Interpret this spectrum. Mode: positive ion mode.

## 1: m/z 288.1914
288.1909 100 precursor
154.1225 99 C9H16NO+ (loss of C4H10N2O3)
228.1593 69 C12H22NO3+ (loss of CH4N2O)
256.1653 68 C12H22N3O3+ (loss of CH4O)
60.0560 42
246.1696 35 C12H24NO4+ (loss of CH2N2)
109.1010 33 C8H13+ (loss of C5H13N3O4)
56.0499 20 C3H6N+
229.1433 18 C12H21O4+ (loss of CH5N3)
172.1329 18 C9H18NO2+ (loss of C4H8N2O2)
211.1331 15 C12H19O3+ (loss of CH7N3O)
137.0960 12 C9H13O+ (loss of C4H13N3O3)
119.0857 12 C9H11+ (loss of C4H15N3O4)
121.0646 11 C8H9O+ (loss of C5H17N3O3)
179.1061 9 C11H15O2+ (loss of C2H11N3O2)
178.1221 9 C11H16NO+ (loss of C2H10N2O3)
69.0700 8 C5H9+
153.0905 8 C9H13O2+ (loss of C4H13N3O2)
86.0710 8 C3H8N3+
95.0853 7 C7H11+ (loss of C6H15N3O4)
67.0546 7 C5H7+
136.1118 7 C9H14N+ (loss of C4H12N2O4)
151.0748 6 C9H11O2+ (loss of C4H15N3O2)
214.1424 5
171.1011 5 C9H15O3+ (loss of C4H11N3O)
93.0696 5 C7H9+ (loss of C6H17N3O4)
Which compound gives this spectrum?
Ion formula probably C13H26N3O4+. Confidence 0.70. Retention time: 0.6 min.

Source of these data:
Source given for the study: environmental samples
Mass spectrometer: Q Exactive
Study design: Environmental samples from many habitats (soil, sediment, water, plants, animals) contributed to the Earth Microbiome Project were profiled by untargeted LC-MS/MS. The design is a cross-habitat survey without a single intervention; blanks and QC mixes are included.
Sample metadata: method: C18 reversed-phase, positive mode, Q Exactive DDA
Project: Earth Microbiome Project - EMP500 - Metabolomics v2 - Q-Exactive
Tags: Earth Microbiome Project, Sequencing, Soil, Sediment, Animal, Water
